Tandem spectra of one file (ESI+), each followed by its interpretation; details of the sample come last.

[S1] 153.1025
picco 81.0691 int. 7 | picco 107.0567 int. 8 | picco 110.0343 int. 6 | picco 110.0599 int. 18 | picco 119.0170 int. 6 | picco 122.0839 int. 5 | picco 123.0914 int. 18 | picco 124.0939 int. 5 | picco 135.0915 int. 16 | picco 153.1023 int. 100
Likely formula C8H12N2O ([M+H]+, ion C8H13N2O+). RT = 3.6 min.
Structure candidates for C8H12N2O [M+H]+, most likely first: Cc1cnc(CCO)c(C)n1 (in silico) (4%); CCc1cncc(CCO)n1 (in silico) (4%); CCc1cnc(CCO)cn1 (in silico) (3%); other (89%)
Fragment ions: 81.0691 C6H9+ loss of C2H4N2O; 110.0599 C6H8NO+ loss of C2H5N; 123.0914 C7H11N2+ loss of CH2O; 135.0915 C8H11N2+ loss of H2O; 153.1023 C8H13N2O+ (precursor)

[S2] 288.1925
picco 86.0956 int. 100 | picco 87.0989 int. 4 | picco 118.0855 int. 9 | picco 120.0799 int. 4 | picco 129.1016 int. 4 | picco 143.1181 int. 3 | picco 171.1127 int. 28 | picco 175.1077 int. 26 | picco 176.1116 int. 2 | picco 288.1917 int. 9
Likely formula C13H25N3O4 ([M+H]+, ion C13H26N3O4+). RT = 1.9 min.
Structure candidates for C13H25N3O4 [M+H]+, most likely first: Leu-Gly-Val, CC(C)CC(N)C(=O)NCC(=O)NC(C(=O)O)C(C)C (28%); Ile-Gly-Val, CCC(C)C(N)C(=O)NCC(=O)NC(C(=O)O)C(C)C (17%); other (55%)
Fragment ions: 86.0956 C5H12N+; 118.0855 C5H12NO2+; 129.1016 C6H13N2O+; 171.1127 C8H15N2O2+; 175.1077 C7H15N2O3+; 288.1917 C13H26N3O4+ (precursor)

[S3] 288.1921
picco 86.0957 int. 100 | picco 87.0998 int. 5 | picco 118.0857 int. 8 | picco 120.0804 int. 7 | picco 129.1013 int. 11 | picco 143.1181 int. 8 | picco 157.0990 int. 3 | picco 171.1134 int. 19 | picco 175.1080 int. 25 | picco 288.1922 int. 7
Likely formula C13H25N3O4 ([M+H]+, ion C13H26N3O4+). Class: Polypeptides. RT = 1.6 min.
Structure candidates for C13H25N3O4 [M+H]+, most likely first: Leu-Gly-Val, CC(C)CC(N)C(=O)NCC(=O)NC(C(=O)O)C(C)C (28%); Ile-Gly-Val, CCC(C)C(N)C(=O)NCC(=O)NC(C(=O)O)C(C)C (17%); other (55%)
Fragment ions: 86.0957 C5H12N+; 118.0857 C5H12NO2+; 120.0804 C8H10N+; 129.1013 C6H13N2O+; 143.1181 C7H15N2O+; 171.1134 C8H15N2O2+; 175.1080 C7H15N2O3+; 288.1922 C13H26N3O4+ (precursor)

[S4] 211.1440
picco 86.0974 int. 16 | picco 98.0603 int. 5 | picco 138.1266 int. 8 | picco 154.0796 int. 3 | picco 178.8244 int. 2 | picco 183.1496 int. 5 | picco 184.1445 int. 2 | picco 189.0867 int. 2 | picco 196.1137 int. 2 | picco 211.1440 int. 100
Ion formula C11H19N2O2+; adduct and structure open. Class: Carboxylic acids and derivatives. RT = 5.6 min.
Structure candidates for C11H18N2O2 [M+H]+, most likely first: Cyclo(proline-leucine), CC(C)CC1NC(=O)C2CCCN2C1=O (20%); CCCCC1NC(=O)C2CCCN2C1=O (8%); other (72%)
Fragment ions: 86.0974 C5H12N+; 98.0603 C5H8NO+; 138.1266 C9H16N+ loss of C2H3NO2; 183.1496 C10H19N2O+ loss of CO; 211.1440 C11H19N2O2+ (precursor)

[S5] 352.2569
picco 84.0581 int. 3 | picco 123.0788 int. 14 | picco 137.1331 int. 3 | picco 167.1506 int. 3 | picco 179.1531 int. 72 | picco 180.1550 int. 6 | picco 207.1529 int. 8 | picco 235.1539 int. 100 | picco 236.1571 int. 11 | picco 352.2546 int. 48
Unassigned. RT = 3.2 min

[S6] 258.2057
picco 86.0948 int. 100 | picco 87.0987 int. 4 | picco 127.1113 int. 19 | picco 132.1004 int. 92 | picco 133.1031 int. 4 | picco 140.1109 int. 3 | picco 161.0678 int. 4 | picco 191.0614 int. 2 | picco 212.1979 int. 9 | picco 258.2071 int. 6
Likely formula C14H27NO3 ([M+H]+, ion C14H28NO3+). RT = 3.7 min.
Structure candidates for C14H27NO3 [M+H]+, most likely first: Leu-C8:0, CCCCCCCC(=O)NC(CC(C)C)C(=O)O (14%); 3-methyl-2-(octanoylamino)pentanoic acid, CCCCCCCC(=O)NC(C(=O)O)C(C)CC (in silico) (6%); other (80%)
Fragment ions: 86.0948 C5H12N+; 127.1113 C8H15O+; 132.1004 C6H14NO2+; 258.2071 C14H28NO3+ (precursor)

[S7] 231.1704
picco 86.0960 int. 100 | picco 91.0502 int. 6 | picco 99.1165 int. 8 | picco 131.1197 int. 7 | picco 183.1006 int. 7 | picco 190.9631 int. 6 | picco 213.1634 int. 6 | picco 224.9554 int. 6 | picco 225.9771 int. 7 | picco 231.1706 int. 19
Likely formula C11H22N2O3 ([M+H]+, ion C11H23N2O3+). Class: Carboxylic acids and derivatives. RT = 4.9 min.
Fragment ions: 86.0960 C5H12N+; 91.0502 C2H7N2O2+; 99.1165 C7H15+; 231.1706 C11H23N2O3+ (precursor)

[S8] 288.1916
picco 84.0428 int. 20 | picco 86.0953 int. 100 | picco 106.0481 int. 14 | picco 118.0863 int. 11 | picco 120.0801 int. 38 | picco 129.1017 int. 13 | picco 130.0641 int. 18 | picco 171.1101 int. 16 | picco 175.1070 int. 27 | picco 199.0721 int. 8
Likely formula C13H25N3O4 ([M+H]+, ion C13H26N3O4+). Class: Polypeptides. RT = 1.9 min.
Structure candidates for C13H25N3O4 [M+H]+, most likely first: Leu-Gly-Val, CC(C)CC(N)C(=O)NCC(=O)NC(C(=O)O)C(C)C (27%); Ile-Gly-Val, CCC(C)C(N)C(=O)NCC(=O)NC(C(=O)O)C(C)C (17%); other (56%)
Fragment ions: 84.0428 C4H6NO+; 86.0953 C5H12N+; 106.0481 C3H8NO3+; 118.0863 C5H12NO2+; 120.0801 C8H10N+; 129.1017 C6H13N2O+; 130.0641 C9H8N+; 175.1070 C7H15N2O3+

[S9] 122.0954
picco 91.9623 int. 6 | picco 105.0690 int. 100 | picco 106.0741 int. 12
Ion formula C8H12N+; adduct and structure open. RT = 5.8 min.
Fragment ions: 105.0690 C8H9+ loss of NH3

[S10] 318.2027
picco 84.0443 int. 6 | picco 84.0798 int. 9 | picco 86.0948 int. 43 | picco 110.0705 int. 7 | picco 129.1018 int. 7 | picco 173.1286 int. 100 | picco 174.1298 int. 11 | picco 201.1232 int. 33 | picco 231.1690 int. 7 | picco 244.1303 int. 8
Likely formula C14H27N3O5 ([M+H]+, ion C14H28N3O5+). Class: Carboxylic acids and derivatives. RT = 1.7 min.
Structure candidates for C14H27N3O5 [M+H]+, most likely first: Ser-Leu-Val, CC(C)CC(NC(=O)C(N)CO)C(=O)NC(C(=O)O)C(C)C (19%); Ser-Ile-Val, CCC(C)C(NC(=O)C(N)CO)C(=O)NC(C(=O)O)C(C)C (11%); other (70%)
Fragment ions: 84.0443 C4H6NO+; 84.0798 C5H10N+; 86.0948 C5H12N+; 110.0705 C5H8N3+; 129.1018 C6H13N2O+; 173.1286 C8H17N2O2+; 201.1232 C9H17N2O3+; 231.1690 C11H23N2O3+ loss of C3H5NO2

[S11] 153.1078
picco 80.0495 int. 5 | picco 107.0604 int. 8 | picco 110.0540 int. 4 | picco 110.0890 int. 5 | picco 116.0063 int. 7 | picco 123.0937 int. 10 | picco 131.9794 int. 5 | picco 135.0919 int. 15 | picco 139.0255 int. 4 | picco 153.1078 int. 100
Unassigned. RT = 3.5 min

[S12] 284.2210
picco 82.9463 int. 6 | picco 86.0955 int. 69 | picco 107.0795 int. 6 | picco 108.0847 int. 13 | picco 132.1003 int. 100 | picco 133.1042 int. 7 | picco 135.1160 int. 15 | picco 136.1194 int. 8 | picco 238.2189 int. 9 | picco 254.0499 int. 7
Likely formula C16H29NO3 ([M+H]+, ion C16H30NO3+). Class: Carboxylic acids and derivatives. RT = 4.1 min.
Fragment ions: 86.0955 C5H12N+; 132.1003 C6H14NO2+; 135.1160 C10H15+

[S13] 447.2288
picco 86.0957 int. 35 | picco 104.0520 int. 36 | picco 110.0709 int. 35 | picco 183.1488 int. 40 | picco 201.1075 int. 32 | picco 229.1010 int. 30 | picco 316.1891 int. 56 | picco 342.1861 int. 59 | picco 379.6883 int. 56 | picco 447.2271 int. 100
Likely formula C19H34N4O6S ([M+H]+, ion C19H35N4O6S+). RT = 1.9 min.
Structure candidates for C19H34N4O6S [M+H]+, most likely first: CSCCC(N)C(=O)N1CCCC1C(=O)NC(CC(C)C)C(=O)NC(CO)C(=O)O (in silico) (8%); CCC(C)C(NC(=O)C1CCCN1C(=O)C(N)CCSC)C(=O)NC(CO)C(=O)O (in silico) (7%); other (85%)
Fragment ions: 86.0957 C5H12N+; 104.0520 C4H10NS+; 110.0709 C5H8N3+; 183.1488 C10H19N2O+; 342.1861 C16H28N3O3S+; 447.2271 C19H35N4O6S+ (precursor)

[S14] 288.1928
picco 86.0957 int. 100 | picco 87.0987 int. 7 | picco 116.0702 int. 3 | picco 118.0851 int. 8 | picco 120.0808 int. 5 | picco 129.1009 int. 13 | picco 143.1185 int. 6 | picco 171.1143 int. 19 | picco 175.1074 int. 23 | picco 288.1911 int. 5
Likely formula C13H25N3O4 ([M+H]+, ion C13H26N3O4+). Class: Polypeptides. RT = 1.6 min.
Structure candidates for C13H25N3O4 [M+H]+, most likely first: Leu-Gly-Val, CC(C)CC(N)C(=O)NCC(=O)NC(C(=O)O)C(C)C (28%); Ile-Gly-Val, CCC(C)C(N)C(=O)NCC(=O)NC(C(=O)O)C(C)C (17%); other (55%)
Fragment ions: 86.0957 C5H12N+; 118.0851 C5H12NO2+; 120.0808 C8H10N+; 129.1009 C6H13N2O+; 143.1185 C7H15N2O+; 175.1074 C7H15N2O3+; 288.1911 C13H26N3O4+ (precursor)

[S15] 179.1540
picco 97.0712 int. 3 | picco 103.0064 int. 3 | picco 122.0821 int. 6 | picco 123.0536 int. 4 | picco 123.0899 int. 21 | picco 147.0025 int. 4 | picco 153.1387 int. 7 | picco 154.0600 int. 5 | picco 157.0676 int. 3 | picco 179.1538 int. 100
Likely formula C11H18N2 ([M+H]+, ion C11H19N2+). RT = 3.6 min.
Structure candidates for C11H18N2 [M+H]+, most likely first: Cc1cnc(C)c(CCC(C)C)n1 (34%); 2,3-dimethyl-5-(2-methylbutyl)pyrazine, CCC(C)Cc1cnc(C)c(C)n1 (8%); 3,5-dimethyl-2-(3-methylbutyl)pyrazine, Cc1cnc(CCC(C)C)c(C)n1 (6%); 2,5-Dimethyl-3-(2-methylbutyl)pyrazine, CCC(C)Cc1nc(C)cnc1C (4%); 3,5-dimethyl-2-pentylpyrazine, CCCCCc1ncc(C)nc1C (3%); other (45%)
Fragment ions: 123.0899 C7H11N2+ loss of C4H8; 153.1387 C9H17N2+ loss of C2H2; 179.1538 C11H19N2+ (precursor)

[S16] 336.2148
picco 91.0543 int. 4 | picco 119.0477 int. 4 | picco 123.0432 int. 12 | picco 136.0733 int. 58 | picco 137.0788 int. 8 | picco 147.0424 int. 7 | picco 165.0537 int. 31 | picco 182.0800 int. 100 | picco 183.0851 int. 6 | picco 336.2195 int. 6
C19H29NO4, seen as [M+H]+. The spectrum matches C10:0 N-Acyl Tyrosine, CCCCCCCCCC(=O)NC(Cc1ccc(O)cc1)C(=O)O (MSI level 2). Compound class: Organic acids and derivatives / Carboxylic acids and derivatives. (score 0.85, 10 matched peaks). RT = 3.7 min.
Fragment ions: 91.0543 C7H7+ benzyl/tropylium; 119.0477 C8H7O+; 123.0432 C7H7O2+; 147.0424 C9H7O2+; 165.0537 C9H9O3+ from *C(Cc1ccc(O)cc1)C(=O)O; 182.0800 C9H12NO3+ from *NC(Cc1ccc(O)cc1)C(=O)O; 336.2195 C19H30NO4+ (precursor)

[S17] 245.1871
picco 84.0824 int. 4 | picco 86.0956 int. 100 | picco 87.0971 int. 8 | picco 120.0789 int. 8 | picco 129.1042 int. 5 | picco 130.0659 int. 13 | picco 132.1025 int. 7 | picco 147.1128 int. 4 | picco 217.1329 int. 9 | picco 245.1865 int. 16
Likely formula C12H24N2O3 ([M+H]+, ion C12H25N2O3+). Class: Carboxylic acids and derivatives. RT = 1.7 min.
Fragment ions: 86.0956 C5H12N+; 120.0789 C8H10N+; 130.0659 C9H8N+; 132.1025 C6H14NO2+; 245.1865 C12H25N2O3+ (precursor)

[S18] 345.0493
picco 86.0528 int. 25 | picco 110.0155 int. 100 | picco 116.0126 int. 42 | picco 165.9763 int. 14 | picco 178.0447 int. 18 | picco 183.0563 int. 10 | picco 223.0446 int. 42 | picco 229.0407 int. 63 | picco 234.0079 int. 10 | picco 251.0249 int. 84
No confident match or formula. RT = 2.6 min

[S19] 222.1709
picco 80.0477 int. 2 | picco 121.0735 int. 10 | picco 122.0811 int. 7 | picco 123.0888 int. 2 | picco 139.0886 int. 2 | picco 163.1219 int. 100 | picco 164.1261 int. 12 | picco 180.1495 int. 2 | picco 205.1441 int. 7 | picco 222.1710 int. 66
Likely formula C11H19N5 ([M+H]+, ion C11H20N5+). Class: Diazines. RT = 1.5 min.
Fragment ions: 163.1219 C10H15N2+ loss of CH5N3; 205.1441 C11H17N4+ loss of NH3; 222.1710 C11H20N5+ (precursor)

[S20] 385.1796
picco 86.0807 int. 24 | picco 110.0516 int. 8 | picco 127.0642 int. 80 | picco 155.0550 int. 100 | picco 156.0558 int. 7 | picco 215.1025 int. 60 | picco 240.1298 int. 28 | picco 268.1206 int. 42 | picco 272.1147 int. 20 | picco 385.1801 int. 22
Unassigned. RT = 2.2 min

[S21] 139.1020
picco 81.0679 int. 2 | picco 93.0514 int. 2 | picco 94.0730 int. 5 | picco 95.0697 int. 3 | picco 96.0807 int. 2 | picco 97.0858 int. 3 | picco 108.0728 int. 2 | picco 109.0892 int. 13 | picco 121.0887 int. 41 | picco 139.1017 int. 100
Unknown. RT = 3.3 min

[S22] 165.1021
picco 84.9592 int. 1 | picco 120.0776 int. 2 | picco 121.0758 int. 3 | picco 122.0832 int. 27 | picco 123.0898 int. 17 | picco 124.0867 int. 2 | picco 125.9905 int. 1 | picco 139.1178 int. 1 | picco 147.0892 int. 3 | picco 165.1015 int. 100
Likely formula C9H12N2O ([M+H]+, ion C9H13N2O+). Class: Diazines. RT = 1.8 min.
Fragment ions: 121.0758 C7H9N2+ loss of C2H4O; 123.0898 C7H11N2+ loss of C2H2O; 165.1015 C9H13N2O+ (precursor)

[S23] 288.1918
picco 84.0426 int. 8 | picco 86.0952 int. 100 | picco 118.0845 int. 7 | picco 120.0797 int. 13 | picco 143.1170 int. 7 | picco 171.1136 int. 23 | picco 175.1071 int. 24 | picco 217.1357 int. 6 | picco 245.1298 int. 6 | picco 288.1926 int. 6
Likely formula C13H25N3O4 ([M+H]+, ion C13H26N3O4+). RT = 1.9 min.
Structure candidates for C13H25N3O4 [M+H]+, most likely first: Leu-Gly-Val, CC(C)CC(N)C(=O)NCC(=O)NC(C(=O)O)C(C)C (28%); Ile-Gly-Val, CCC(C)C(N)C(=O)NCC(=O)NC(C(=O)O)C(C)C (17%); other (55%)
Fragment ions: 84.0426 C4H6NO+; 86.0952 C5H12N+; 118.0845 C5H12NO2+; 120.0797 C8H10N+; 143.1170 C7H15N2O+; 171.1136 C8H15N2O2+; 175.1071 C7H15N2O3+; 288.1926 C13H26N3O4+ (precursor)

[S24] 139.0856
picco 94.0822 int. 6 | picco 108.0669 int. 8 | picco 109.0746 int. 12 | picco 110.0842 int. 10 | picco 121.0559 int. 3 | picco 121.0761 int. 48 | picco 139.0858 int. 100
Likely formula C7H10N2O ([M+H]+, ion C7H11N2O+). RT = 4.5 min.
Structure candidates for C7H10N2O [M+H]+, most likely first: 2-(3-methylpyrazin-2-yl)ethanol, Cc1nccnc1CCO (23%); 2-(6-methylpyrazin-2-yl)ethanol, Cc1cncc(CCO)n1 (21%); 2-(5-methylpyrazin-2-yl)ethanol, Cc1cnc(CCO)cn1 (5%); 3-(2-methyl-1H-imidazol-5-yl)prop-2-en-1-ol, Cc1ncc(C=CCO)[nH]1 (3%); other (48%)
Fragment ions: 109.0746 C6H9N2+ loss of CH2O; 121.0761 C7H9N2+ loss of H2O; 139.0858 C7H11N2O+ (precursor)

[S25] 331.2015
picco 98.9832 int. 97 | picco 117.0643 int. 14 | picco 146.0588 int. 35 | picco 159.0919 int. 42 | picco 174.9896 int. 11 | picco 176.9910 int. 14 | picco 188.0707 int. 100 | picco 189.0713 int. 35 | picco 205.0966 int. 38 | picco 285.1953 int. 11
Likely formula C19H26N2O3 ([M+H]+, ion C19H27N2O3+). Class: Carboxylic acids and derivatives. RT = 3.7 min.
Structure candidates for C19H26N2O3 [M+H]+, most likely first: Trp-C8:0, CCCCCCCC(=O)NC(Cc1c[nH]c2ccccc12)C(=O)O (30%); other (70%)
Fragment ions: 117.0643 C4H9N2O2+; 146.0588 C9H8NO+; 159.0919 C10H11N2+; 188.0707 C11H10NO2+; 205.0966 C11H13N2O2+; 285.1953 C18H25N2O+ loss of CH2O2

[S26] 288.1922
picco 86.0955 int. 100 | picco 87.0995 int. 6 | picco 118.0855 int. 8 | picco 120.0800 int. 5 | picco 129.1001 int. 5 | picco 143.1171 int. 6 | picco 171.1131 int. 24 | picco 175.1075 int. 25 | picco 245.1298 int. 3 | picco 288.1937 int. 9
Likely formula C13H25N3O4 ([M+H]+, ion C13H26N3O4+). Class: Polypeptides. RT = 1.9 min.
Structure candidates for C13H25N3O4 [M+H]+, most likely first: Leu-Gly-Val, CC(C)CC(N)C(=O)NCC(=O)NC(C(=O)O)C(C)C (28%); Ile-Gly-Val, CCC(C)C(N)C(=O)NCC(=O)NC(C(=O)O)C(C)C (17%); other (55%)
Fragment ions: 86.0955 C5H12N+; 118.0855 C5H12NO2+; 120.0800 C8H10N+; 143.1171 C7H15N2O+; 171.1131 C8H15N2O2+; 175.1075 C7H15N2O3+; 288.1937 C13H26N3O4+ (precursor)

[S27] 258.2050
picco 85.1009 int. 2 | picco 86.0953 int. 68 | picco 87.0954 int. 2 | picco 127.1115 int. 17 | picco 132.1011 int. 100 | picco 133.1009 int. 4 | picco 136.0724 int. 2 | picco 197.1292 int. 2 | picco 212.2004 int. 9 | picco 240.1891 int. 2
Likely formula C14H27NO3 ([M+H]+, ion C14H28NO3+). Class: Carboxylic acids and derivatives. RT = 3.7 min.
Structure candidates for C14H27NO3 [M+H]+, most likely first: Leu-C8:0, CCCCCCCC(=O)NC(CC(C)C)C(=O)O (14%); 3-methyl-2-(octanoylamino)pentanoic acid, CCCCCCCC(=O)NC(C(=O)O)C(C)CC (in silico) (6%); other (80%)
Fragment ions: 86.0953 C5H12N+; 127.1115 C8H15O+; 132.1011 C6H14NO2+; 212.2004 C13H26NO+ loss of CH2O2

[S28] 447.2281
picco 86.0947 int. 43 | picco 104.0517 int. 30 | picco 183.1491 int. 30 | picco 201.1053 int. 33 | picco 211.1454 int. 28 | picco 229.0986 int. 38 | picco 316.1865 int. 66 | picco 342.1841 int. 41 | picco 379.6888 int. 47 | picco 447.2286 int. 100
Likely formula C19H34N4O6S ([M+H]+, ion C19H35N4O6S+). RT = 2.0 min.
Structure candidates for C19H34N4O6S [M+H]+, most likely first: CSCCC(N)C(=O)N1CCCC1C(=O)NC(CC(C)C)C(=O)NC(CO)C(=O)O (in silico) (8%); CCC(C)C(NC(=O)C1CCCN1C(=O)C(N)CCSC)C(=O)NC(CO)C(=O)O (in silico) (7%); other (85%)
Fragment ions: 86.0947 C5H12N+; 104.0517 C4H10NS+; 183.1491 C10H19N2O+; 201.1053 C9H17N2OS+; 342.1841 C16H28N3O3S+; 447.2286 C19H35N4O6S+ (precursor)

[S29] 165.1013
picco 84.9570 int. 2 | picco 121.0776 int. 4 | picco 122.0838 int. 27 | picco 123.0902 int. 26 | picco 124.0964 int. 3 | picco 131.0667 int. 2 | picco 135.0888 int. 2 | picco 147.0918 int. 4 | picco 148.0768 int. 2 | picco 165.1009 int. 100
Likely formula C9H12N2O ([M+H]+, ion C9H13N2O+). Class: Diazines. RT = 1.8 min.
Fragment ions: 123.0902 C7H11N2+ loss of C2H2O; 147.0918 C9H11N2+ loss of H2O; 148.0768 C9H10NO+ loss of NH3; 165.1009 C9H13N2O+ (precursor)

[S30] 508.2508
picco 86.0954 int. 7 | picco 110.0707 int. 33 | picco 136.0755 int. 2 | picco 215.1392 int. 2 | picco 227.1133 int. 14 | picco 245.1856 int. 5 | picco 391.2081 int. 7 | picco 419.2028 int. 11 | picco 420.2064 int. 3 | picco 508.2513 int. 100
Likely formula C22H33N7O7 ([M+H]+, ion C22H34N7O7+). RT = 1.5 min.
Structure candidates for C22H33N7O7 [M+H]+, most likely first: CCC(C)C(NC(=O)CNC(=O)C1CCC(=O)N1)C(=O)NC(Cc1cnc[nH]1)C(=O)NC(C)C(=O)O (in silico) (21%); other (79%)
Fragment ions: 86.0954 C5H12N+; 110.0707 C5H8N3+; 136.0755 C8H10NO+; 215.1392 C10H19N2O3+; 245.1856 C12H25N2O3+; 391.2081 C18H27N6O4+; 419.2028 C19H27N6O5+ loss of C3H7NO2; 508.2513 C22H34N7O7+ (precursor)

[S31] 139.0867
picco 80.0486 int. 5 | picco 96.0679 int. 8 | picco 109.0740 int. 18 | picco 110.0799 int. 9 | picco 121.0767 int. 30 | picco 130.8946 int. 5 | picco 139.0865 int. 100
Likely formula C7H10N2O ([M+H]+, ion C7H11N2O+). RT = 5.1 min.
Structure candidates for C7H10N2O [M+H]+, most likely first: 2-(3-methylpyrazin-2-yl)ethanol, Cc1nccnc1CCO (23%); 2-(6-methylpyrazin-2-yl)ethanol, Cc1cncc(CCO)n1 (21%); 2-(5-methylpyrazin-2-yl)ethanol, Cc1cnc(CCO)cn1 (5%); 3-(2-methyl-1H-imidazol-5-yl)prop-2-en-1-ol, Cc1ncc(C=CCO)[nH]1 (3%); other (48%)
Fragment ions: 80.0486 C5H6N+ loss of C2H5NO; 121.0767 C7H9N2+ loss of H2O; 139.0865 C7H11N2O+ (precursor)

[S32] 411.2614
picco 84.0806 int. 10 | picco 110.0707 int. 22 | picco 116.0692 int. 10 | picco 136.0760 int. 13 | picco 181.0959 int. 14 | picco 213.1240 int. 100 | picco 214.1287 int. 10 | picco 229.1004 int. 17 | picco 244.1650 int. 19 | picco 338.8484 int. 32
Likely formula C20H34N4O5 ([M+H]+, ion C20H35N4O5+). RT = 1.8 min.
Structure candidates for C20H34N4O5 [M+H]+, most likely first: CC(C)C(N)C(=O)NC(C(=O)N1CCCC1C(=O)N1CCCC1C(=O)O)C(C)C (20%); other (80%)
Fragment ions: 84.0806 C5H10N+; 110.0707 C5H8N3+; 136.0760 C8H10NO+; 181.0959 C9H13N2O2+; 213.1240 C10H17N2O3+; 244.1650 C11H22N3O3+

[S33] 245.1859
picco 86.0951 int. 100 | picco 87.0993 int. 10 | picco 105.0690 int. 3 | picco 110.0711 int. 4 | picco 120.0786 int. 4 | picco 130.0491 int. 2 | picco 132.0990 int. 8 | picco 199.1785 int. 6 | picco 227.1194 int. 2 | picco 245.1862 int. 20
C12H24N2O3, [M+H]+: Leucylleucine or an isomer (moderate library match). CC(C)CC(N)C(=O)NC(CC(C)C)C(=O)O Ambiguous: H-Leu-Ile-OH (CCC(C)C(NC(=O)C(N)CC(C)C)C(=O)O) fits too. Belongs to Carboxylic acids and derivatives. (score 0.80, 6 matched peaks). RT = 1.5 min.
Fragment ions: 86.0951 C5H12N+; 199.1785 C11H23N2O+ loss of CH2O2; 245.1862 C12H25N2O3+ (precursor)

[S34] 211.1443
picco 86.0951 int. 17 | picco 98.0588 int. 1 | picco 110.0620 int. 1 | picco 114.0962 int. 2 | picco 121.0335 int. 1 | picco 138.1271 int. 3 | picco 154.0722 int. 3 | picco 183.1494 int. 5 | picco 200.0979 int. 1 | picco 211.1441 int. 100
Ion formula C11H19N2O2+; adduct and structure open. Class: Carboxylic acids and derivatives. RT = 5.6 min.
Structure candidates for C11H18N2O2 [M+H]+, most likely first: Cyclo(proline-leucine), CC(C)CC1NC(=O)C2CCCN2C1=O (25%); CCCCC1NC(=O)C2CCCN2C1=O (7%); other (68%)
Fragment ions: 86.0951 C5H12N+; 98.0588 C5H8NO+; 138.1271 C9H16N+ loss of C2H3NO2; 183.1494 C10H19N2O+ loss of CO; 211.1441 C11H19N2O2+ (precursor)

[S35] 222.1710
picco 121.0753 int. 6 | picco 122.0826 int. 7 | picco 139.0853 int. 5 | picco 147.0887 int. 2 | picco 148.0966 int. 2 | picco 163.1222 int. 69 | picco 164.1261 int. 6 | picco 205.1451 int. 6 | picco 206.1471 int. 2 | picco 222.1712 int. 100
Likely formula C11H19N5 ([M+H]+, ion C11H20N5+). Class: Diazines. RT = 1.5 min.
Fragment ions: 121.0753 C7H9N2+; 163.1222 C10H15N2+ loss of CH5N3; 205.1451 C11H17N4+ loss of NH3; 222.1712 C11H20N5+ (precursor)

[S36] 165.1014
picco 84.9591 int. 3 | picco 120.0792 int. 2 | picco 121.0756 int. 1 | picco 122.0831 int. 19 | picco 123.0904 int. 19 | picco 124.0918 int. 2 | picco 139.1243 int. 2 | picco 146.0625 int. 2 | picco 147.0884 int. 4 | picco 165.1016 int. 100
Likely formula C9H12N2O ([M+H]+, ion C9H13N2O+). Class: Diazines. RT = 1.8 min.
Fragment ions: 120.0792 C8H10N+ loss of CH3NO; 121.0756 C7H9N2+ loss of C2H4O; 123.0904 C7H11N2+ loss of C2H2O; 165.1016 C9H13N2O+ (precursor)

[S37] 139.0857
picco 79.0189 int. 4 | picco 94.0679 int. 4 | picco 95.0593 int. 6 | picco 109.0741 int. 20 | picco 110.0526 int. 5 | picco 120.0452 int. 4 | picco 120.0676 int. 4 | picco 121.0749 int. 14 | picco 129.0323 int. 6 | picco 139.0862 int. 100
Ion formula C7H11N2O+; adduct and structure open. RT = 4.6 min.
Fragment ions: 79.0189 C5H3O+ loss of C2H8N2; 95.0593 C5H7N2+ loss of C2H4O; 109.0741 C6H9N2+ loss of CH2O; 121.0749 C7H9N2+ loss of H2O; 139.0862 C7H11N2O+ (precursor)

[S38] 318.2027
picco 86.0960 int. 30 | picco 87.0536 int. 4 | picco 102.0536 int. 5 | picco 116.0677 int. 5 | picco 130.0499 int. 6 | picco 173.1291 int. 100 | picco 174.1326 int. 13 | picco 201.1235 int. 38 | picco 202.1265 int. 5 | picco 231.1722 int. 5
Likely formula C14H27N3O5 ([M+H]+, ion C14H28N3O5+). RT = 1.7 min.
Structure candidates for C14H27N3O5 [M+H]+, most likely first: Ser-Leu-Val, CC(C)CC(NC(=O)C(N)CO)C(=O)NC(C(=O)O)C(C)C (19%); Ser-Ile-Val, CCC(C)C(NC(=O)C(N)CO)C(=O)NC(C(=O)O)C(C)C (11%); other (70%)
Fragment ions: 86.0960 C5H12N+; 87.0536 C3H7N2O+; 102.0536 C4H8NO2+; 130.0499 C5H8NO3+; 173.1291 C8H17N2O2+; 201.1235 C9H17N2O3+

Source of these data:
Source: Escherichia coli
MS platform: maXis 4G
Study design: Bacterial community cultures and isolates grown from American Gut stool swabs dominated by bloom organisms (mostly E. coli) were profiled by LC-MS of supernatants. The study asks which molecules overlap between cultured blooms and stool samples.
Extract: solid-phase extraction, methanol eluate
Medium: tryptic soy broth
Material: culture supernatant
Data set: AMG Bloom Attack
